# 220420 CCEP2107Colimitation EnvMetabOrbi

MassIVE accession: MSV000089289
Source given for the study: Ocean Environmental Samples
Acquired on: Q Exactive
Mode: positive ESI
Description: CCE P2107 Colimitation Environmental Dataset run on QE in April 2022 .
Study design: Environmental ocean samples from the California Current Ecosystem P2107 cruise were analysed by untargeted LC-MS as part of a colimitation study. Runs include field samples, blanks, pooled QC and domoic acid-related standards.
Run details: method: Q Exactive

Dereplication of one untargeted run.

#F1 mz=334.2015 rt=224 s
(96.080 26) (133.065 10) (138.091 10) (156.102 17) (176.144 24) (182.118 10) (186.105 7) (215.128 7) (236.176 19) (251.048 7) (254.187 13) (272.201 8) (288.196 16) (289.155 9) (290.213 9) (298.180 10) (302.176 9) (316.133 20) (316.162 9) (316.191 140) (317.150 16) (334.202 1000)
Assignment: Likely formula C19H27NO4 ([M+H]+, ion C19H28NO4+). Estimated probability 0.94.
Possible structures for C19H27NO4 [M+H]+ (probability): 0.50 Drotebanol, COc1ccc2c(c1OC)C13CCN(C)C(C2)C1(O)CCC(O)C3; 0.04 Methiosetin, CC(O)C1C(=O)C(=C(O)C2C(C)C=CC3CCCCC32)C(=O)N1C; 0.46 not listed
Peak formulas, by exact mass: m/z 133.065 C9H9O+; m/z 138.091 C8H12NO+; m/z 156.102 C8H14NO2+; m/z 176.144 C12H18N+; m/z 182.118 C10H16NO2+; m/z 215.128 C11H19O4+; m/z 272.201 C18H26NO+; m/z 288.196 C18H26NO2+; m/z 298.180 C19H24NO2+; m/z 302.176 C18H24NO3+; m/z 316.191 C19H26NO3+; m/z 334.202 precursor

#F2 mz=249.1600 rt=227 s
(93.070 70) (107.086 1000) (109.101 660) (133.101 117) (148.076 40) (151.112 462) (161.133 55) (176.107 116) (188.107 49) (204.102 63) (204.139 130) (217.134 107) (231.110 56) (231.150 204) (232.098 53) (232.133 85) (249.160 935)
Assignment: Likely formula C14H20N2O2 ([M+H]+, ion C14H21N2O2+). Estimated probability 0.71.
Possible structures for C14H20N2O2 [M+H]+ (probability): 0.06 1,4-bis(2-isocyanatoethyl)bicyclo[2.2.2]octane, O=C=NCCC12CCC(CCN=C=O)(CC1)CC2; 0.03 [C-]#[N+]C1=C(O)C(C)(C)C2CCNC(=O)CC2(C)C1; 0.03 CC(C)=CC1C=C(C)C(C)C2C(=O)NNC(=O)C12; 0.88 not listed
Peak formulas, by exact mass: m/z 93.070 C7H9+; m/z 107.086 C8H11+; m/z 109.101 C8H13+; m/z 148.076 C9H10NO+; m/z 151.112 C10H15O+; m/z 161.133 C12H17+; m/z 176.107 C11H14NO+; m/z 188.107 C12H14NO+; m/z 204.102 C12H14NO2+; m/z 204.139 C13H18NO+; m/z 217.134 C13H17N2O+; m/z 231.150 C14H19N2O+; m/z 232.133 C14H18NO2+; m/z 249.160 precursor

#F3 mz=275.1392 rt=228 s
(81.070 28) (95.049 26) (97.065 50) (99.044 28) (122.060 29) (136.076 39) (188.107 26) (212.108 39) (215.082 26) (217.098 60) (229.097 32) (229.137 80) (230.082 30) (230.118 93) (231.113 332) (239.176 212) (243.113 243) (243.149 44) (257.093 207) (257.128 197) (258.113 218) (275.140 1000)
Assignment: Ion formula C15H19N2O3+; adduct and structure open. Estimated probability 0.99.
Peak formulas, by exact mass: m/z 81.070 C6H9+; m/z 95.049 C6H7O+; m/z 97.065 C6H9O+; m/z 99.044 C5H7O2+; m/z 122.060 C7H8NO+; m/z 136.076 C8H10NO+; m/z 188.107 C12H14NO+; m/z 212.108 C14H14NO+; m/z 215.082 C12H11N2O2+; m/z 217.098 C12H13N2O2+; m/z 229.097 C13H13N2O2+; m/z 230.082 C13H12NO3+; m/z 230.118 C14H16NO2+; m/z 231.113 C13H15N2O2+; m/z 243.113 C14H15N2O2+; m/z 257.128 C15H17N2O2+; m/z 258.113 C15H16NO3+; m/z 275.140 precursor

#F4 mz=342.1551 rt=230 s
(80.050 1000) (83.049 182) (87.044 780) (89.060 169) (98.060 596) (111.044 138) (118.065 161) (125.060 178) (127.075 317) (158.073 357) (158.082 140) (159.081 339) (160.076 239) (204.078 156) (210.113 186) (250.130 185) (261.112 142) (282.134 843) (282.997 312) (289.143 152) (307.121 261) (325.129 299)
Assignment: Ion formula C16H24NO7+; adduct and structure open. Estimated probability 0.99.
Peak formulas, by exact mass: m/z 80.050 C5H6N+; m/z 83.049 C5H7O+; m/z 87.044 C4H7O2+; m/z 89.060 C4H9O2+; m/z 98.060 C5H8NO+; m/z 111.044 C6H7O2+; m/z 118.065 C8H8N+; m/z 125.060 C7H9O2+; m/z 127.075 C7H11O2+; m/z 158.073 C11H10O+•; m/z 159.081 C11H11O+; m/z 160.076 C10H10NO+; m/z 204.078 C12H12O3+•; m/z 210.113 C11H16NO3+; m/z 261.112 C15H17O4+; m/z 282.134 C14H20NO5+; m/z 325.129 C16H21O7+

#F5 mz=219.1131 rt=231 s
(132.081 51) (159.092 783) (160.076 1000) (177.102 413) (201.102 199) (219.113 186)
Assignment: Likely formula C12H14N2O2 ([M+H]+, ion C12H15N2O2+). Class: Indoles and derivatives. Estimated probability 1.00.
Possible structures for C12H14N2O2 [M+H]+ (probability): 0.11 N-Acetylserotonin, CC(=O)NCCc1c[nH]c2ccc(O)cc12; 0.03 3a-acetoxyl-1,2,3,3a,8,8a-hexahydropyrrolo-[2,3-b]indol, CC(=O)OC12CCNC1Nc1ccccc12; 0.86 not listed
Peak formulas, by exact mass: m/z 132.081 C9H10N+; m/z 159.092 C10H11N2+; m/z 160.076 C10H10NO+; m/z 177.102 C10H13N2O+; m/z 201.102 C12H13N2O+; m/z 219.113 precursor

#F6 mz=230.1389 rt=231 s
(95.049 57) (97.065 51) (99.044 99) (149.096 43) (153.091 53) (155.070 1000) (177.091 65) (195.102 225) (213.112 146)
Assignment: Ion formula C11H20NO4+; adduct and structure open. Estimated probability 1.00.
Peak formulas, by exact mass: m/z 95.049 C6H7O+; m/z 97.065 C6H9O+; m/z 99.044 C5H7O2+; m/z 149.096 C10H13O+; m/z 153.091 C9H13O2+; m/z 155.070 C8H11O3+; m/z 177.091 C11H13O2+; m/z 195.102 C11H15O3+; m/z 213.112 C11H17O4+

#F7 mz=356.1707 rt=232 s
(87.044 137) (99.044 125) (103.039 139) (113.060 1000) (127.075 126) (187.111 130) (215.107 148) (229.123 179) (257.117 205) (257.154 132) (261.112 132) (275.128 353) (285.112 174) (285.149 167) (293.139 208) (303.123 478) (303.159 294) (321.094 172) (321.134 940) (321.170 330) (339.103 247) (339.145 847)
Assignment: Ion formula C17H26NO7+; adduct and structure open. Estimated probability 1.00.
Peak formulas, by exact mass: m/z 87.044 C4H7O2+; m/z 99.044 C5H7O2+; m/z 103.039 C4H7O3+; m/z 113.060 C6H9O2+; m/z 127.075 C7H11O2+; m/z 187.111 C13H15O+; m/z 215.107 C14H15O2+; m/z 229.123 C15H17O2+; m/z 257.117 C16H17O3+; m/z 261.112 C15H17O4+; m/z 275.128 C16H19O4+; m/z 285.112 C17H17O4+; m/z 293.139 C16H21O5+; m/z 303.123 C17H19O5+; m/z 321.134 C17H21O6+; m/z 339.145 C17H23O7+

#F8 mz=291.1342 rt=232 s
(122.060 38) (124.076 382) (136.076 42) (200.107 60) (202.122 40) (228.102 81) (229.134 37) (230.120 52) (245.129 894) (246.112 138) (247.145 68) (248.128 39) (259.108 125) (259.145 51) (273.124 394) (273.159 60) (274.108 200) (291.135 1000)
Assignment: Ion formula C15H19N2O4+; adduct and structure open. Estimated probability 1.00.
Peak formulas, by exact mass: m/z 122.060 C7H8NO+; m/z 124.076 C7H10NO+; m/z 136.076 C8H10NO+; m/z 200.107 C13H14NO+; m/z 202.122 C13H16NO+; m/z 228.102 C14H14NO2+; m/z 229.134 C14H17N2O+; m/z 245.129 C14H17N2O2+; m/z 246.112 C14H16NO3+; m/z 247.145 C14H19N2O2+; m/z 248.128 C14H18NO3+; m/z 259.108 C14H15N2O3+; m/z 273.124 C15H17N2O3+; m/z 274.108 C15H16NO4+; m/z 291.135 precursor

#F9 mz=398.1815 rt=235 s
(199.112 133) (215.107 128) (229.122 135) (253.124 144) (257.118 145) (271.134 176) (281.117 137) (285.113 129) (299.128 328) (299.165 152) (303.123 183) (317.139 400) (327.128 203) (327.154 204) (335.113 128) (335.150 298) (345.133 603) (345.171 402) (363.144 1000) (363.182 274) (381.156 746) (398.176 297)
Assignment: Likely formula C19H24O8 ([M+NH4]+, ion C19H28NO8+). Estimated probability 0.97.
Peak formulas, by exact mass: m/z 199.112 C14H15O+; m/z 215.107 C14H15O2+; m/z 229.122 C15H17O2+; m/z 257.118 C16H17O3+; m/z 271.134 C17H19O3+; m/z 281.117 C18H17O3+; m/z 285.113 C17H17O4+; m/z 299.128 C18H19O4+; m/z 303.123 C17H19O5+; m/z 317.139 C18H21O5+; m/z 335.113 C17H19O7+; m/z 335.150 C18H23O6+; m/z 345.133 C19H21O6+; m/z 363.144 C19H23O7+; m/z 381.156 C19H25O8+

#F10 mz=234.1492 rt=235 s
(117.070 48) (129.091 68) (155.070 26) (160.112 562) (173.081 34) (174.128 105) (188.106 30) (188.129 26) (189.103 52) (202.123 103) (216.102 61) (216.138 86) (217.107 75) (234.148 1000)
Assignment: Ion formula C14H20NO2+; adduct and structure open. Estimated probability 1.00.
Peak formulas, by exact mass: m/z 117.070 C9H9+; m/z 129.091 C7H13O2+; m/z 160.112 C11H14N+; m/z 174.128 C12H16N+; m/z 188.106 C12H14NO+; m/z 202.123 C13H16NO+; m/z 216.138 C14H18NO+; m/z 234.148 precursor

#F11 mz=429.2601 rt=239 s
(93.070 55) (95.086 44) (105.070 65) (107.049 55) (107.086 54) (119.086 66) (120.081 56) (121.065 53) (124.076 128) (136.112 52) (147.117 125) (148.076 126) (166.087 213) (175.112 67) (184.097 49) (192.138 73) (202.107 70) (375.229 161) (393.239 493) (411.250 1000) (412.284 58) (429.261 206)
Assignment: Likely formula C21H36N2O7 ([M+H]+, ion C21H37N2O7+). Estimated probability 0.98.
Peak formulas, by exact mass: m/z 93.070 C7H9+; m/z 95.086 C7H11+; m/z 105.070 C8H9+; m/z 107.049 C7H7O+; m/z 107.086 C8H11+; m/z 119.086 C9H11+; m/z 120.081 C8H10N+; m/z 121.065 C8H9O+; m/z 124.076 C7H10NO+; m/z 136.112 C9H14N+; m/z 147.117 C11H15+; m/z 148.076 C9H10NO+; m/z 166.087 C9H12NO2+; m/z 175.112 C12H15O+; m/z 184.097 C9H14NO3+; m/z 192.138 C12H18NO+; m/z 202.107 C9H16NO4+; m/z 375.229 C21H31N2O4+; m/z 393.239 C21H33N2O5+; m/z 411.250 C21H35N2O6+; m/z 429.261 precursor

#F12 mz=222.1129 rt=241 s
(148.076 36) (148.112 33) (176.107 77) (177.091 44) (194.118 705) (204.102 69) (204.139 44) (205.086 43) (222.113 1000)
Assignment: Ion formula C12H16NO3+; adduct and structure open. Estimated probability 1.00.
Peak formulas, by exact mass: m/z 148.076 C9H10NO+; m/z 148.112 C10H14N+; m/z 176.107 C11H14NO+; m/z 177.091 C11H13O2+; m/z 194.118 C11H16NO2+; m/z 204.102 C12H14NO2+; m/z 205.086 C12H13O3+; m/z 222.113 precursor

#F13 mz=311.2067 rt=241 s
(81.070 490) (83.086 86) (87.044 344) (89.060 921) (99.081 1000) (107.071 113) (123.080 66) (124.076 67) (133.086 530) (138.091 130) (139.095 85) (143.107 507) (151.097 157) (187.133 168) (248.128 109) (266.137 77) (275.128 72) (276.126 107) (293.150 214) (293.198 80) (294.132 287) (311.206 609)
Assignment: Likely formula C14H30O7 ([M+H]+, ion C14H31O7+). Estimated probability 0.97.
Peak formulas, by exact mass: m/z 81.070 C6H9+; m/z 83.086 C6H11+; m/z 87.044 C4H7O2+; m/z 89.060 C4H9O2+; m/z 99.081 C6H11O+; m/z 107.071 C4H11O3+; m/z 123.080 C8H11O+; m/z 143.107 C8H15O2+; m/z 151.097 C6H15O4+; m/z 311.206 precursor

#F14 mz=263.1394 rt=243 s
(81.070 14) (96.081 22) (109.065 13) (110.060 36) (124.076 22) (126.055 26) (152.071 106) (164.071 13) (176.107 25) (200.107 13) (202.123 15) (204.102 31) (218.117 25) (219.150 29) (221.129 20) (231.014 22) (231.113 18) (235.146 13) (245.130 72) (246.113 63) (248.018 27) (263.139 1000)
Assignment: Ion formula C14H19N2O3+; adduct and structure open. Estimated probability 0.99.
Peak formulas, by exact mass: m/z 81.070 C6H9+; m/z 96.081 C6H10N+; m/z 109.065 C7H9O+; m/z 110.060 C6H8NO+; m/z 124.076 C7H10NO+; m/z 126.055 C6H8NO2+; m/z 152.071 C8H10NO2+; m/z 164.071 C9H10NO2+; m/z 176.107 C11H14NO+; m/z 200.107 C13H14NO+; m/z 202.123 C13H16NO+; m/z 204.102 C12H14NO2+; m/z 218.117 C13H16NO2+; m/z 219.150 C13H19N2O+; m/z 221.129 C12H17N2O2+; m/z 231.113 C13H15N2O2+; m/z 246.113 C14H16NO3+; m/z 263.139 precursor

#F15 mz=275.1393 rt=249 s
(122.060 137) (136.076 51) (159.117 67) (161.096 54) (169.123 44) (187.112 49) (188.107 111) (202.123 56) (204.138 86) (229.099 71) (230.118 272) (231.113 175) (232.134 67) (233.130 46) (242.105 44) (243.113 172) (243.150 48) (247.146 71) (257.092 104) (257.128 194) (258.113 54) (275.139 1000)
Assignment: Ion formula C15H19N2O3+; adduct and structure open. Estimated probability 0.98.
Peak formulas, by exact mass: m/z 122.060 C7H8NO+; m/z 136.076 C8H10NO+; m/z 159.117 C12H15+; m/z 161.096 C11H13O+; m/z 187.112 C13H15O+; m/z 188.107 C12H14NO+; m/z 202.123 C13H16NO+; m/z 204.138 C13H18NO+; m/z 230.118 C14H16NO2+; m/z 231.113 C13H15N2O2+; m/z 232.134 C14H18NO2+; m/z 242.105 C14H14N2O2+•; m/z 243.113 C14H15N2O2+; m/z 257.128 C15H17N2O2+; m/z 258.113 C15H16NO3+; m/z 275.139 precursor

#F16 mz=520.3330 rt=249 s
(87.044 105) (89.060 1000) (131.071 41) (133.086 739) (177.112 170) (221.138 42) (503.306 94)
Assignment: C22H46O12, [M+NH4]+: undecaethylene glycol or an isomer (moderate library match). OCCOCCOCCOCCOCCOCCOCCOCCOCCOCCOCCO.
Peak formulas, by exact mass: m/z 87.044 C4H7O2+; m/z 89.060 C4H9O2+; m/z 131.071 C6H11O3+; m/z 177.112 C8H17O4+; m/z 221.138 C10H21O5+; m/z 503.306 C22H47O12+

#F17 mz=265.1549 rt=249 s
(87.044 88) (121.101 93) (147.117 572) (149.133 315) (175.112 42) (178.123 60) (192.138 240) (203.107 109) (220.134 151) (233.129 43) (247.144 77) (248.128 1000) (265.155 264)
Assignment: Ion formula C14H21N2O3+; adduct and structure open. Estimated probability 0.99.
Peak formulas, by exact mass: m/z 87.044 C4H7O2+; m/z 147.117 C11H15+; m/z 149.133 C11H17+; m/z 175.112 C12H15O+; m/z 178.123 C11H16NO+; m/z 192.138 C12H18NO+; m/z 203.107 C13H15O2+; m/z 220.134 C13H18NO2+; m/z 233.129 C13H17N2O2+; m/z 247.144 C14H19N2O2+; m/z 248.128 C14H18NO3+; m/z 265.155 precursor

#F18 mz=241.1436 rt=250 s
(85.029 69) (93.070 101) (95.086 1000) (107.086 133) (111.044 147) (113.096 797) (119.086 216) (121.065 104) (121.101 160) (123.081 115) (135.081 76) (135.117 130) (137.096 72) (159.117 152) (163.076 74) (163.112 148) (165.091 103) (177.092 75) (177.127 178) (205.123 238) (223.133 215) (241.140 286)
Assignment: Likely formula C13H20O4 ([M+H]+, ion C13H21O4+). Estimated probability 0.85.
Peak formulas, by exact mass: m/z 85.029 C4H5O2+; m/z 93.070 C7H9+; m/z 95.086 C7H11+; m/z 107.086 C8H11+; m/z 111.044 C6H7O2+; m/z 113.096 C7H13O+; m/z 119.086 C9H11+; m/z 121.065 C8H9O+; m/z 123.081 C8H11O+; m/z 135.081 C9H11O+; m/z 135.117 C10H15+; m/z 137.096 C9H13O+; m/z 159.117 C12H15+; m/z 163.076 C10H11O2+; m/z 163.112 C11H15O+; m/z 165.091 C10H13O2+; m/z 177.092 C11H13O2+; m/z 177.127 C12H17O+; m/z 205.123 C13H17O2+; m/z 223.133 C13H19O3+

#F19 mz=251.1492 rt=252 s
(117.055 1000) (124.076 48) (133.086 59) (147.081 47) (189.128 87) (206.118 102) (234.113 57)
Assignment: Likely formula C11H22O6 ([M+H]+, ion C11H23O6+). Estimated probability 0.94.
Peak formulas, by exact mass: m/z 117.055 C5H9O3+; m/z 147.081 C10H11O+

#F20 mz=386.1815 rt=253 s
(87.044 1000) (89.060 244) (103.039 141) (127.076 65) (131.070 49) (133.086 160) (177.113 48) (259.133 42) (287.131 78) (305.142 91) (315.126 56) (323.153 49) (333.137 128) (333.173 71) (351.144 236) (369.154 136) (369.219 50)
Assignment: Likely formula C18H24O8 ([M+NH4]+, ion C18H28NO8+). Estimated probability 0.91.
Peak formulas, by exact mass: m/z 87.044 C4H7O2+; m/z 89.060 C4H9O2+; m/z 103.039 C4H7O3+; m/z 127.076 C7H11O2+; m/z 131.070 C6H11O3+; m/z 177.113 C8H17O4+; m/z 259.133 C16H19O3+; m/z 351.144 C18H23O7+; m/z 369.154 C18H25O8+
